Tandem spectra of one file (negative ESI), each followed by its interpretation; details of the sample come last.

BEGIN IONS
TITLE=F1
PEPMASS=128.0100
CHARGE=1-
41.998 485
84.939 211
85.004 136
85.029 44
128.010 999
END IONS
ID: The ion is C3H2N3O3-. Estimated probability 1.00. Eluted at 333 s. CE 30.
Annotated peaks: 41.998 CNO- (C2H2N2O2 lost); 85.004 C2HN2O2- (HNCO lost); 128.010 C3H2N3O3- precursor

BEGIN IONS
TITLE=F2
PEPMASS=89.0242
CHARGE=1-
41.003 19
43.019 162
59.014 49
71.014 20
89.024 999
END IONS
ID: The ion is C3H5O3-. Estimated probability 1.00. Eluted at 333 s. CE 30.
Annotated peaks: 41.003 C2HO- (CH4O2 lost); 43.019 C2H3O- (CH2O2 lost); 59.014 C2H3O2- (CH2O lost); 71.014 C3H3O2- (H2O lost); 89.024 C3H5O3- precursor

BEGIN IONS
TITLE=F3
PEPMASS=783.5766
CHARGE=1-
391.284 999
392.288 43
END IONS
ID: The ion is C48H79O8-. Estimated probability 0.98. Eluted at 334 s. CE 30.
Annotated peaks: 391.284 C24H39O4-

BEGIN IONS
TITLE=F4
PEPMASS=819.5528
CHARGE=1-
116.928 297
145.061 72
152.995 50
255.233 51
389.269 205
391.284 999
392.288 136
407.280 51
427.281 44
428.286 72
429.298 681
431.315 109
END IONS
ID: The ion is C48H80ClO8-. This ion alone may not settle the call. Estimated probability 0.93. Eluted at 332 s. CE 30.
Annotated peaks: 152.995 C4H6ClO4-; 255.233 C16H31O2-; 389.269 C24H37O4-; 391.284 C24H39O4-; 407.280 C24H39O5-; 427.281 C21H44ClO6-; 431.315 C27H43O4-

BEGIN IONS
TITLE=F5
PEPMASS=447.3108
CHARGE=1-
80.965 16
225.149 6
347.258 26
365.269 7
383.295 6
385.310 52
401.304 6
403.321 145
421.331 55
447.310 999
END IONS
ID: The ion is C27H43O5-. Estimated probability 1.00. Eluted at 335 s. CE 30.
Annotated peaks: 225.149 C13H21O3-; 347.258 C22H35O3- (C5H8O2 lost); 365.269 C22H37O4- (C5H6O lost); 383.295 C26H39O2- (CH2O2 + H2O lost); 385.310 C26H41O2- (CH2O3 lost); 403.321 C26H43O3- (CO2 lost); 447.310 C27H43O5- precursor

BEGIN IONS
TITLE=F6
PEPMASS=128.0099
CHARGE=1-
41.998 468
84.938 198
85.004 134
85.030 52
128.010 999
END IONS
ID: The ion is C3H2N3O3-. Estimated probability 1.00. Eluted at 328 s. CE 30.
Annotated peaks: 41.998 CNO- (C2H2N2O2 lost); 85.004 C2HN2O2- (HNCO lost); 128.010 C3H2N3O3- precursor

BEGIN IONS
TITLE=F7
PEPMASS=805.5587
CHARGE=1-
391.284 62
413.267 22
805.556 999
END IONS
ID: The ion is C48H78NaO8-. This ion alone may not settle the call. Estimated probability 0.93. Eluted at 326 s. CE 30.
Annotated peaks: 391.284 C24H39O4-; 413.267 C24H38NaO4-; 805.556 C48H78NaO8- precursor

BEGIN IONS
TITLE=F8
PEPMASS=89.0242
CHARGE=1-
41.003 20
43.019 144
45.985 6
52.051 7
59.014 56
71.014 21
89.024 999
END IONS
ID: The ion is C3H5O3-. Estimated probability 1.00. Eluted at 329 s. CE 30.
Annotated peaks: 41.003 C2HO- (CH4O2 lost); 43.019 C2H3O- (CH2O2 lost); 59.014 C2H3O2- (CH2O lost); 71.014 C3H3O2- (H2O lost); 89.024 C3H5O3- precursor

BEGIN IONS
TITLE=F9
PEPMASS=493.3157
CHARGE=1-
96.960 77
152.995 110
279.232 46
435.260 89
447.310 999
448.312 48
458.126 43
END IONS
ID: The ion is C28H45O7-. Likely class: Steroids and steroid derivatives. Estimated probability 0.96. Eluted at 338 s. CE 30.
Annotated peaks: 279.232 C18H31O2-; 447.310 C27H43O5- (CH2O2 lost)

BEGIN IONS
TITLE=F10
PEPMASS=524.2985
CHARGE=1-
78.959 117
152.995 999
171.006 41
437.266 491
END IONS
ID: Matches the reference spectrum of LPS 18:0: C24H48NO9P, ion [M-H]-. The spectrum gives chain length, not branching or attachment site. (lysophosphatidylserine). Eluted at 335 s. CE 30.
Annotated peaks: 78.959 O3P-; 152.995 C3H6O5P-; 171.006 C3H8O6P-; 437.266 C21H42O7P- (C3H5NO2 lost)

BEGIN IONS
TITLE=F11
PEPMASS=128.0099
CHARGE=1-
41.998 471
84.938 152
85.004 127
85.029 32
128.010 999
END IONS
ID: The ion is C3H2N3O3-. Estimated probability 1.00. Eluted at 337 s. CE 30.
Annotated peaks: 41.998 CNO- (C2H2N2O2 lost); 85.004 C2HN2O2- (HNCO lost); 128.010 C3H2N3O3- precursor

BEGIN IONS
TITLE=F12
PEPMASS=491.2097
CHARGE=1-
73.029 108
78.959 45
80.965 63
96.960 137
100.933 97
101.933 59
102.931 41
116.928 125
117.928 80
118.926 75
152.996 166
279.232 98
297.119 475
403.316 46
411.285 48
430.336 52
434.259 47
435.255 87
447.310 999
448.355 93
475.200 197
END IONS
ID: Unknown. Eluted at 327 s. CE 30.

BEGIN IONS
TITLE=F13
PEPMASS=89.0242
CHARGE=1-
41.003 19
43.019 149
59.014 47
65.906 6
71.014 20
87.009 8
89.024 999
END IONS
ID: The ion is C3H5O3-. Estimated probability 1.00. Eluted at 324 s. CE 30.
Annotated peaks: 41.003 C2HO- (CH4O2 lost); 43.019 C2H3O- (CH2O2 lost); 59.014 C2H3O2- (CH2O lost); 71.014 C3H3O2- (H2O lost); 89.024 C3H5O3- precursor

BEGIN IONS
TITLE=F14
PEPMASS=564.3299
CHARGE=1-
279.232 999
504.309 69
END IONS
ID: Lipid: LPC 18:2 (C26H50NO7P, [M+HCOO]-). Eluted at 324 s. CE 30.
Annotated peaks: 279.232 C18H31O2-; 504.309 C25H47NO7P- (C2H4O2 lost)

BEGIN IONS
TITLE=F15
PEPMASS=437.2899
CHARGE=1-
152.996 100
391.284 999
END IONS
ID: The ion is C25H41O6-. Likely class: Steroids and steroid derivatives. Estimated probability 1.00. Eluted at 338 s. CE 30.
Annotated peaks: 391.284 C24H39O4- (CH2O2 lost)

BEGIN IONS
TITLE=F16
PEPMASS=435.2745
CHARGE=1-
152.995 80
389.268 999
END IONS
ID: The ion is C25H39O6-. Estimated probability 0.98. Eluted at 334 s. CE 30.
Annotated peaks: 389.268 C24H37O4- (CH2O2 lost)

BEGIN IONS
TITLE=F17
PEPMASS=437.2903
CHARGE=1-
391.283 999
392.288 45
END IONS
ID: The ion is C25H41O6-. Likely class: Steroids and steroid derivatives. Estimated probability 1.00. Eluted at 325 s. CE 30.
Annotated peaks: 391.283 C24H39O4- (CH2O2 lost)

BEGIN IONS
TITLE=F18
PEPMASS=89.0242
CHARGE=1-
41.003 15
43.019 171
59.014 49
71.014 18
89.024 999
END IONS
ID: The ion is C3H5O3-. Estimated probability 1.00. Eluted at 338 s. CE 30.
Annotated peaks: 41.003 C2HO- (CH4O2 lost); 43.019 C2H3O- (CH2O2 lost); 59.014 C2H3O2- (CH2O lost); 71.014 C3H3O2- (H2O lost); 89.024 C3H5O3- precursor

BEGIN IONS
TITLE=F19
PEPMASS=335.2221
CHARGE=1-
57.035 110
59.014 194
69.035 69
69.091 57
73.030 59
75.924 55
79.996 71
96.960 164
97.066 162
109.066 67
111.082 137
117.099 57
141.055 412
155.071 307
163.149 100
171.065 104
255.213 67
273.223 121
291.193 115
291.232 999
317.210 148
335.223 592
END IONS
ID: Likely formula C20H32O4 ([M-H]-, ion C20H31O4-). Estimated probability 0.98. Eluted at 337 s. CE 30.
Annotated peaks: 57.035 C3H5O-; 59.014 C2H3O2-; 69.035 C4H5O-; 73.030 C3H5O2-; 97.066 C6H9O-; 109.066 C7H9O-; 111.082 C7H11O-; 141.055 C7H9O3- (C13H22O lost); 155.071 C8H11O3- (C12H20O lost); 163.149 C12H19- (C8H12O4 lost); 171.065 C8H11O4- (C12H20 lost); 291.232 C19H31O2- (CO2 lost); 335.223 C20H31O4- precursor

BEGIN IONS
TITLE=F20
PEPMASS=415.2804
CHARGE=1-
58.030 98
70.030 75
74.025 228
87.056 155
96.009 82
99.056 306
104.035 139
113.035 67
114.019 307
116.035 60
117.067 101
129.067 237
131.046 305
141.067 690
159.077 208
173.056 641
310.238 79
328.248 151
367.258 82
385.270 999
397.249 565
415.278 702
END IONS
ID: Likely formula C21H40N2O6 ([M-H]-, ion C21H39N2O6-). Likely class: Carboxylic acids and derivatives. Estimated probability 0.97. Eluted at 335 s. CE 30.
Annotated peaks: 58.030 C2H4NO-; 70.030 C3H4NO-; 74.025 C2H4NO2-; 87.056 C3H7N2O-; 96.009 C4H2NO2-; 99.056 C4H7N2O-; 104.035 C3H6NO3-; 113.035 C4H5N2O2-; 114.019 C4H4NO3-; 116.035 C4H6NO3-; 117.067 C4H9N2O2-; 129.067 C5H9N2O2-; 131.046 C4H7N2O3-; 141.067 C6H9N2O2-; 159.077 C6H11N2O3-; 173.056 C6H9N2O4-; 310.238 C18H32NO3- (C3H7NO3 lost); 328.248 C18H34NO4- (C3H5NO2 lost); 385.270 C20H37N2O5- (CH2O lost); 415.278 C21H39N2O6- precursor
Possible structures for C21H40N2O6 [M-H]- (probability): CCCCCCCCCCCCCC(O)CC(=O)NCC(=O)NC(CO)C(=O)O (in silico) (15%); CC(C)CCCCCCCCCCC(O)CC(=O)NCC(=O)NC(CO)C(=O)O (in silico) (3%); something else (82%)

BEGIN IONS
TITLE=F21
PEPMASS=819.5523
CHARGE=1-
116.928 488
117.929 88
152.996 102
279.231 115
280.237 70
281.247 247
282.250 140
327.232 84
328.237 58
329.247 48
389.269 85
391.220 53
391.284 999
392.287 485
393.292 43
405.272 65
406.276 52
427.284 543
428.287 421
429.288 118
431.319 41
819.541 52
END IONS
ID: The ion is C48H80ClO8-. This ion alone may not settle the call. Estimated probability 0.93. Eluted at 332 s. CE 30.
Annotated peaks: 152.996 C4H6ClO4-; 281.247 C18H33O2-; 327.232 C22H31O2-; 389.269 C24H37O4-; 391.284 C24H39O4-; 427.284 C27H39O4-

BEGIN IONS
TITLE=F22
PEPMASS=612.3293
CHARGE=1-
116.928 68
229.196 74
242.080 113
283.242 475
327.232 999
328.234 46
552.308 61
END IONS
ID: LPC 22:6, C30H50NO7P, [M+HCOO]-; lysophosphatidylcholine by its class-specific fragments. Eluted at 324 s. CE 30.
Annotated peaks: 229.196 C17H25-; 242.080 C7H17NO6P-; 283.242 C21H31-; 327.232 C22H31O2-; 552.308 C29H47NO7P- (C2H4O2 lost)

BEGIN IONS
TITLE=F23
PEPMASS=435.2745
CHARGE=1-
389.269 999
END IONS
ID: The ion is C25H39O6-. Likely class: Steroids and steroid derivatives. Estimated probability 1.00. Eluted at 329 s. CE 30.
Annotated peaks: 389.269 C24H37O4- (CH2O2 lost)

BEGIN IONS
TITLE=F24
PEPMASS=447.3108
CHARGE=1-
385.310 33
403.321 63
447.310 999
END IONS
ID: The ion is C27H43O5-. Likely class: Steroids and steroid derivatives. Estimated probability 1.00. Eluted at 325 s. CE 30.
Annotated peaks: 385.310 C26H41O2- (CH2O3 lost); 403.321 C26H43O3- (CO2 lost); 447.310 C27H43O5- precursor

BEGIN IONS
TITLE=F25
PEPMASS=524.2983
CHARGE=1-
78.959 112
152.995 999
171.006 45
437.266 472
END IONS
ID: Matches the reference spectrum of LPS 18:0: C24H48NO9P, ion [M-H]-. Eluted at 331 s. CE 30.
Annotated peaks: 78.959 O3P-; 152.995 C3H6O5P-; 171.006 C3H8O6P-; 437.266 C21H42O7P- (C3H5NO2 lost)

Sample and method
Organism or sample type: Mus musculus
Acquired on: Thermo Orbitrap Exploris 120
Sample metadata: strain: C57BL/6J; extract: 80% methanol-water; time: 8 weeks; dose: 0 mg/kg; material: ileal contents; treatment: saline control (gavage)
Dataset: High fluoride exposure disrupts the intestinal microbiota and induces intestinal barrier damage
